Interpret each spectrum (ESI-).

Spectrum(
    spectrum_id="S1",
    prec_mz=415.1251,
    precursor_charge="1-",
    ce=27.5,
    msms=[(57.0346, 7, "C3H5O-"), (59.0139, 5, "C2H3O2-"), (81.0343, 4), (83.0138, 2), (83.0504, 4), (123.0814, 3), (125.0244, 100, "C6H5O3-"), (125.0608, 15, "C7H9O2-"), (149.0245, 5, "C8H5O3-"), (181.0144, 10, "C8H5O5-"), (196.0379, 10), (211.0614, 7, "C10H11O5-"), (253.0719, 40, "C12H13O6-"), (415.1248, 4, "precursor")]
)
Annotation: Ion C18H23O11-, likely [M-H]- of C18H24O11; structure open.

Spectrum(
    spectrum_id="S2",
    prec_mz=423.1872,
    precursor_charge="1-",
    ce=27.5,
    msms=[(59.0138, 100, "C2H3O2-"), (71.0137, 22, "C3H3O2-"), (73.0294, 6, "C3H5O2-"), (83.0138, 2), (85.0294, 9, "C4H5O2-"), (89.0244, 17, "C3H5O3-"), (101.0242, 14, "C4H5O3-"), (113.0242, 9, "C5H5O3-"), (119.0348, 7, "C4H7O4-"), (201.1132, 5, "C10H17O4-"), (243.1242, 16, "C12H19O5-"), (261.1353, 2), (363.1659, 19, "C16H27O9- loss of C2H4O2"), (423.1870, 83, "precursor")]
)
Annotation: Ion formula probably C18H31O11-.

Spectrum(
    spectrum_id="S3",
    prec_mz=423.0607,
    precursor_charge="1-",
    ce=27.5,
    msms=[(59.0139, 19, "C2H3O2-"), (71.0140, 5, "C3H3O2-"), (79.9574, 10), (89.0246, 4, "C3H5O3-"), (96.9601, 43, "HO4S-"), (98.9560, 21), (101.0245, 3), (116.9286, 13), (117.0552, 5, "C5H9O3-"), (119.0503, 100, "C8H7O-"), (135.0453, 16, "C8H7O2-"), (163.0403, 39, "C9H7O3-"), (181.0508, 18, "C9H9O4-"), (199.0073, 25, "C8H7O4S-"), (215.0024, 17, "C8H7O5S-"), (242.9977, 3), (261.0083, 7, "C9H9O7S-"), (423.0611, 64, "precursor")]
)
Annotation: Ion C15H19O12S-, likely [M-H]- of C15H20O12S; structure open.
Ranked candidates for C15H20O12S [M-H]-: O=C(O)C(Cc1ccc(OS(=O)(=O)O)cc1)OC1OC(CO)C(O)C(O)C1O (in silico) (0.10); O=C(OC1OC(CO)C(O)C(O)C1O)C(O)Cc1ccc(OS(=O)(=O)O)cc1 (in silico) (0.06); not listed (0.84)

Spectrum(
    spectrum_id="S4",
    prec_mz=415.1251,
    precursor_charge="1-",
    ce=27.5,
    msms=[(59.0139, 4, "C2H3O2-"), (69.0347, 5, "C4H5O-"), (83.0139, 3), (97.0297, 5, "C5H5O2-"), (101.0608, 3), (107.0139, 4), (123.0087, 10), (124.0167, 31, "C6H4O3-•"), (125.0245, 92, "C6H5O3-"), (149.9960, 54), (151.0036, 3), (168.0066, 79, "C7H4O5-•"), (169.0144, 8, "C7H5O5-"), (397.1143, 5, "C18H21O10- loss of H2O"), (415.1254, 100, "precursor")]
)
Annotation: Ion C18H23O11-, likely [M-H]- of C18H24O11; structure open.

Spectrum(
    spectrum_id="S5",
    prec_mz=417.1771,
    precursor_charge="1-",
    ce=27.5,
    msms=[(58.0060, 2), (59.0138, 100, "C2H3O2-"), (71.0138, 40, "C3H3O2-"), (85.0295, 9, "C4H5O2-"), (89.0244, 44, "C3H5O3-"), (99.0450, 2), (101.0243, 17, "C4H5O3-"), (113.0245, 14, "C5H5O3-"), (113.0610, 8), (119.0350, 17, "C4H7O4-"), (161.0972, 23), (179.0562, 5), (205.0864, 3), (237.1135, 24, "C13H17O4-")]
)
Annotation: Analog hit: 12:4+3O fatty acyl hexoside | O=C(O)CC1CCC(=O)C1CC=CCCOC1OC(CO)C(O)C(O)C1O | [M-H]- | delta +30.0106 | +CH2O. So [M-H]- of C19H30O10. The link is tentative. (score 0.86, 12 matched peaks).

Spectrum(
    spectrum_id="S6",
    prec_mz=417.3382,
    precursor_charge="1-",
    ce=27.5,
    msms=[(107.0505, 16, "C7H7O-"), (135.0453, 100, "C8H7O2-"), (161.0610, 5, "C10H9O2-"), (402.3138, 10, "C26H42O3-•"), (417.3384, 48, "precursor")]
)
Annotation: Ion C27H45O3-, likely [M-H]- of C27H46O3; structure open.
Ranked candidates for C27H46O3 [M-H]-: Cc1cc(O)cc2c1OC(C)(CCCC(C)CCCC(C)CCCC(C)CO)CC2 (0.18); Cc1cc(O)cc2c1OC(C)C(CCCC(C)CCCC(C)CCCC(C)CO)C2 (in silico) (0.03); not listed (0.79)

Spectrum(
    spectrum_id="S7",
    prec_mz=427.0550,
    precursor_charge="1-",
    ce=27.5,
    msms=[(60.9932, 3), (85.0298, 2), (88.9881, 12, "C2HO4-"), (96.9601, 100, "HO4S-"), (167.0348, 4, "C8H7O4-"), (191.0562, 22, "C7H11O6-"), (337.0929, 4)]
)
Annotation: Composition C14H19O13S-; not identified further.

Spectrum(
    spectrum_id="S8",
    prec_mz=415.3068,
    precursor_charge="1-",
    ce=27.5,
    msms=[(59.0139, 6, "C2H3O2-"), (68.9957, 20), (112.9856, 16), (279.2696, 100, "C19H35O-"), (323.2598, 41, "C20H35O3- loss of C3H8O3"), (341.2702, 74, "C20H37O4- loss of C3H6O2"), (371.1174, 7), (415.3069, 47, "precursor")]
)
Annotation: Composition C23H43O6-; not identified further.

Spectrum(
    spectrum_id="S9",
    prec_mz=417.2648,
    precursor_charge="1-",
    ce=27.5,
    msms=[(50.0330, 3), (57.0346, 8, "C3H5O-"), (59.0140, 14, "C2H3O2-"), (77.9407, 3), (107.0503, 17, "C7H7O-"), (135.0453, 100, "C8H7O2-"), (145.0660, 6, "C10H9O-"), (149.0975, 8, "C10H13O-"), (151.1134, 24, "C10H15O-"), (159.0818, 8, "C11H11O-"), (161.0611, 6, "C10H9O2-"), (203.1442, 54, "C14H19O-"), (221.1547, 30, "C14H21O2-"), (250.2541, 4), (251.1282, 5), (376.6943, 3), (402.3123, 13)]
)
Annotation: Ion formula probably C25H37O5-.

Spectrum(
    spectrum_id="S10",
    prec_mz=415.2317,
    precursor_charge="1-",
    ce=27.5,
    msms=[(74.9911, 5, "C2H3OS-"), (77.0067, 63, "C2H5OS-"), (147.0816, 4, "C10H11O-"), (163.1125, 4), (187.1123, 3), (309.2219, 3), (337.2178, 100, "C23H29O2- loss of C2H6OS"), (415.2308, 11, "precursor")]
)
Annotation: Composition C25H35O3S-; not identified further.

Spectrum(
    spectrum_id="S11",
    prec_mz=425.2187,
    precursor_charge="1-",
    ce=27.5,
    msms=[(57.0345, 8, "C3H5O-"), (59.0139, 58, "C2H3O2-"), (71.0503, 7, "C4H7O-"), (81.0347, 9, "C5H5O-"), (95.0504, 10, "C6H7O-"), (113.0610, 9, "C6H9O2-"), (123.0816, 34, "C8H11O-"), (141.0925, 7, "C8H13O2-"), (161.0973, 7, "C11H13O-"), (177.1280, 11, "C12H17O-"), (179.1081, 23, "C11H15O2-"), (223.0975, 12, "C12H15O4-"), (259.2066, 8, "C18H27O-"), (303.1963, 9, "C19H27O3-"), (329.1764, 9, "C20H25O4- loss of C2H8O4"), (347.1877, 32, "C20H27O5- loss of C2H6O3"), (365.1971, 100, "C20H29O6- loss of C2H4O2"), (425.2147, 15, "precursor")]
)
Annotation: Composition C22H33O8-; not identified further.

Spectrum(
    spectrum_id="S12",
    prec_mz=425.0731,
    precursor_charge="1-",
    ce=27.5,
    msms=[(59.0139, 8, "C2H3O2-"), (67.0192, 4, "C4H3O-"), (69.0348, 6, "C4H5O-"), (81.0348, 4, "C5H5O-"), (83.0141, 3), (88.9881, 9, "C2HO4-"), (97.0297, 4, "C5H5O2-"), (111.0088, 10, "C5H3O3-"), (123.0089, 13), (124.0166, 35, "C6H4O3-•"), (125.0245, 85, "C6H5O3-"), (137.0243, 5, "C7H5O3-"), (149.9960, 58), (168.0065, 86, "C7H4O5-•"), (169.0143, 7, "C7H5O5-"), (313.0572, 4, "C13H13O9-"), (407.0650, 4), (425.0734, 100, "precursor")]
)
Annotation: C18H17O12- fits the precursor and fragments; [M-H]- of C18H18O12. Structure not assigned.

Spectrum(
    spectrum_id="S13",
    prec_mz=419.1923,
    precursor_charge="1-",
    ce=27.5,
    msms=[(59.0138, 100, "C2H3O2-"), (71.0138, 3), (89.0242, 3), (113.0240, 2), (197.1182, 51, "C11H17O3-")]
)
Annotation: Composition C19H31O10-; not identified further.

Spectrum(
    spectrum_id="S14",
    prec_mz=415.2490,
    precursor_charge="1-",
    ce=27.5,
    msms=[(59.0139, 19, "C2H3O2-"), (162.8394, 3), (163.0765, 100, "C10H11O2-"), (165.0921, 14, "C10H13O2-"), (251.1649, 2)]
)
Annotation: Ion C25H35O5-, likely [M-H]- of C25H36O5; structure open.

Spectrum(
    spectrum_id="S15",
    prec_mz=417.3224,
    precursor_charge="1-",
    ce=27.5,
    msms=[(59.0139, 100, "C2H3O2-")]
)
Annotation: Composition C23H45O6-; not identified further.

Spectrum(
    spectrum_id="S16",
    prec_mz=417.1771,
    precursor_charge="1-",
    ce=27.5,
    msms=[(59.0138, 100, "C2H3O2-"), (71.0138, 48, "C3H3O2-"), (72.9932, 4), (73.0297, 4, "C3H5O2-"), (85.0295, 10, "C4H5O2-"), (89.0244, 58, "C3H5O3-"), (96.9601, 11), (99.0087, 6, "C4H3O3-"), (101.0243, 25, "C4H5O3-"), (113.0245, 14, "C5H5O3-"), (116.9287, 11), (119.0350, 15, "C4H7O4-"), (131.0352, 5, "C5H7O4-"), (149.0456, 9, "C5H9O5-"), (179.0565, 4), (194.0950, 4), (237.1142, 7, "C13H17O4-"), (417.1805, 9, "precursor")]
)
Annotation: Ion C19H29O10-, likely [M-H]- of C19H30O10; structure open.

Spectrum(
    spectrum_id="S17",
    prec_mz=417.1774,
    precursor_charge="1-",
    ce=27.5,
    msms=[(59.0139, 100, "C2H3O2-"), (71.0138, 6, "C3H3O2-"), (85.0296, 3), (96.9601, 7), (101.0244, 3), (113.0245, 2), (121.0297, 7, "C7H5O2-"), (161.0456, 5, "C6H9O5-"), (180.0793, 21, "C10H12O3-•"), (195.1029, 14, "C11H15O3-")]
)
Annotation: Composition C19H29O10-; not identified further.
Ranked candidates for C17H26O8 [M+CH3COO]-: COc1cc(CCC(C)O)ccc1OC1OC(CO)C(O)C(O)C1O (0.32); not listed (0.68)

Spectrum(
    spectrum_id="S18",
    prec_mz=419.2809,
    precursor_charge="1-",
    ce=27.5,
    msms=[(57.0346, 100, "C3H5O-"), (59.0140, 31, "C2H3O2-"), (69.0346, 76, "C4H5O-"), (81.0708, 10, "C6H9-"), (85.0297, 28, "C4H5O2-"), (125.0973, 8, "C8H13O-"), (137.0974, 21, "C9H13O-"), (139.1130, 11, "C9H15O-"), (151.0764, 13, "C9H11O2-"), (165.0924, 13, "C10H13O2-"), (167.1077, 26, "C10H15O2-"), (185.1189, 33, "C10H17O3-"), (189.1643, 12, "C14H21-"), (191.1449, 9, "C13H19O-"), (205.1599, 65, "C14H21O-"), (251.1654, 22, "C15H23O3-"), (269.1792, 15), (419.2814, 53, "precursor")]
)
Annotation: Composition C25H39O5-; not identified further.

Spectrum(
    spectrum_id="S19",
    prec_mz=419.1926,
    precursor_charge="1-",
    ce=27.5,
    msms=[(59.0138, 100, "C2H3O2-"), (71.0137, 6, "C3H3O2-"), (71.0502, 13, "C4H7O-"), (85.0295, 3), (89.0246, 4), (101.0246, 4), (109.0292, 7, "C6H5O2-"), (113.0245, 4, "C5H5O3-"), (153.0193, 4), (153.1284, 5, "C10H17O-"), (197.1185, 68, "C11H17O3-")]
)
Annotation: Composition C19H31O10-; not identified further.

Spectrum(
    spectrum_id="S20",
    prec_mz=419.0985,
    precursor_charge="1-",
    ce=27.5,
    msms=[(108.0217, 100, "C6H4O2-•"), (109.0295, 14, "C6H5O2-"), (121.0295, 4), (152.0115, 42, "C7H4O4-•"), (153.0193, 11, "C7H5O4-"), (419.0986, 35, "precursor")]
)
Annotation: Ion C20H19O10-, likely [M-H]- of C20H20O10; structure open. Likely class: Organooxygen compounds.
Ranked candidates for C20H20O10 [M-H]-: O=C(OCC1OC(Oc2ccc(O)c(C(=O)O)c2)C(O)C(O)C1O)c1ccccc1 (0.47); not listed (0.53)

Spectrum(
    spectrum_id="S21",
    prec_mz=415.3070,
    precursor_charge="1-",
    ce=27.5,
    msms=[(59.0138, 2), (279.2696, 100, "C19H35O-"), (323.2594, 44, "C20H35O3- loss of C3H8O3"), (341.2700, 82, "C20H37O4- loss of C3H6O2"), (415.3071, 44, "precursor")]
)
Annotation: Composition C23H43O6-; not identified further.

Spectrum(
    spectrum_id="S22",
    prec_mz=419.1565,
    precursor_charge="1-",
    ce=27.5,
    msms=[(59.0139, 100, "C2H3O2-"), (71.0138, 39, "C3H3O2-"), (85.0296, 10, "C4H5O2-"), (89.0244, 35, "C3H5O3-"), (99.0453, 9, "C5H7O2-"), (101.0245, 18, "C4H5O3-"), (107.0866, 16, "C8H11-"), (113.0242, 16, "C5H5O3-"), (119.0348, 12, "C4H7O4-"), (133.1024, 59, "C10H13-"), (151.1129, 9, "C10H15O-"), (173.0455, 6, "C7H9O5-"), (177.0922, 99, "C11H13O2-"), (195.1029, 20, "C11H15O3-"), (221.0822, 47, "C12H13O4-"), (239.0929, 33, "C12H15O5-"), (401.1461, 49, "C18H25O10- loss of H2O"), (419.1545, 15, "precursor")]
)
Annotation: Ion C18H27O11-, likely [M-H]- of C18H28O11; structure open.

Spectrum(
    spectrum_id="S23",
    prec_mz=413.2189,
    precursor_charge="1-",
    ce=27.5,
    msms=[(55.0189, 7, "C3H3O-"), (57.0346, 5, "C3H5O-"), (59.0139, 100, "C2H3O2-"), (71.0138, 40, "C3H3O2-"), (72.9933, 4, "C2HO3-"), (73.0295, 10, "C3H5O2-"), (83.0140, 8, "C4H3O2-"), (85.0295, 21, "C4H5O2-"), (89.0244, 21, "C3H5O3-"), (95.0139, 4, "C5H3O2-"), (99.0089, 4), (101.0244, 31, "C4H5O3-"), (113.0246, 14, "C5H5O3-"), (119.0347, 9, "C4H7O4-"), (413.2187, 94, "precursor")]
)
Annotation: Ion C21H33O8-, likely [M-H]- of C21H34O8; structure open. Likely class: Prenol lipids.

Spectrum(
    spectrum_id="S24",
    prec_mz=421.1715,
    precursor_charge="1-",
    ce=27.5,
    msms=[(59.0138, 55, "C2H3O2-"), (71.0137, 18, "C3H3O2-"), (73.0294, 62, "C3H5O2-"), (85.0294, 5, "C4H5O2-"), (89.0243, 20, "C3H5O3-"), (101.0242, 10, "C4H5O3-"), (105.0710, 4, "C8H9-"), (113.0244, 9, "C5H5O3-"), (119.0350, 5, "C4H7O4-"), (123.0815, 27, "C8H11O-"), (167.0711, 100, "C9H11O3-"), (179.1072, 7, "C11H15O2-"), (197.1184, 15, "C11H17O3-"), (223.0972, 5, "C12H15O4-"), (241.1082, 87, "C12H17O5-"), (421.1714, 80, "precursor")]
)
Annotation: Composition C18H29O11-; not identified further.

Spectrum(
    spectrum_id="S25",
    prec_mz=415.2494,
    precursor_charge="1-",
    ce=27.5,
    msms=[(59.0139, 24, "C2H3O2-"), (61.9885, 3), (127.8705, 3), (162.8392, 3), (163.0766, 100, "C10H11O2-"), (165.0921, 13, "C10H13O2-"), (251.1651, 3), (380.0056, 3)]
)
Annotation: Ion C25H35O5-, likely [M-H]- of C25H36O5; structure open.

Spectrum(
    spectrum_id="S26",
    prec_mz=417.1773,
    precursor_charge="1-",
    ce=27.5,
    msms=[(55.0189, 4, "C3H3O-"), (59.0139, 100, "C2H3O2-"), (71.0138, 46, "C3H3O2-"), (72.9933, 3), (85.0296, 10, "C4H5O2-"), (87.0453, 4, "C4H7O2-"), (89.0244, 47, "C3H5O3-"), (95.0139, 5, "C5H3O2-"), (99.0451, 11), (101.0244, 18, "C4H5O3-"), (113.0245, 15, "C5H5O3-"), (113.0610, 11), (119.0350, 19, "C4H7O4-"), (161.0458, 3), (161.0974, 21), (179.0556, 5), (193.1239, 4, "C12H17O2-"), (237.1136, 41, "C13H17O4-")]
)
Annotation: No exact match. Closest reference: 12:4+3O fatty acyl hexoside, O=C(O)CC1CCC(=O)C1CC=CCCOC1OC(CO)C(O)C(O)C1O ([M-H]- 387.1661), shifted by +30.0106 (+CH2O). Formula C19H30O10, [M-H]-. The formula is firmer than the structure. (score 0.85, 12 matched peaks).

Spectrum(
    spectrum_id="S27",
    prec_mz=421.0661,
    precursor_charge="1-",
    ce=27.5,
    msms=[(96.9601, 100, "HO4S-")]
)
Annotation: Ion C12H21O14S-, likely [M-H]- of C12H22O14S; structure open.

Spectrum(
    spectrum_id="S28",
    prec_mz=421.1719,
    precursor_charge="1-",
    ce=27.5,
    msms=[(59.0139, 45, "C2H3O2-"), (71.0138, 14, "C3H3O2-"), (73.0294, 46, "C3H5O2-"), (82.9542, 19), (85.0295, 5, "C4H5O2-"), (89.0244, 17, "C3H5O3-"), (92.1006, 2), (101.0244, 8, "C4H5O3-"), (105.0708, 4), (107.0502, 4), (113.0246, 4), (123.0818, 22, "C8H11O-"), (133.8354, 2), (167.0714, 100, "C9H11O3-"), (197.1188, 9, "C11H17O3-"), (241.1087, 56, "C12H17O5-"), (259.1181, 4, "C12H19O6-"), (421.1725, 72, "precursor")]
)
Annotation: Composition C18H29O11-; not identified further.

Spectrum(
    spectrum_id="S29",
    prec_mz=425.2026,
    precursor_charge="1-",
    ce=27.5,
    msms=[(59.0138, 100, "C2H3O2-"), (71.0137, 9, "C3H3O2-"), (73.0293, 10, "C3H5O2-"), (83.0139, 10, "C4H3O2-"), (85.0297, 6, "C4H5O2-"), (89.0244, 5, "C3H5O3-"), (96.9598, 2), (101.0240, 7, "C4H5O3-"), (113.0245, 13, "C5H5O3-"), (143.1080, 8, "C8H15O2-"), (161.0454, 4, "C6H9O5-"), (203.1290, 79, "C10H19O4-"), (365.1827, 2)]
)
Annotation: Composition C18H33O11-; not identified further.

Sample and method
Organism listed for the study: Illicium henryi
MS platform: Q Exactive
Project: Reference metabolome of Illicium henryi, several tissues, redundant spectra removed
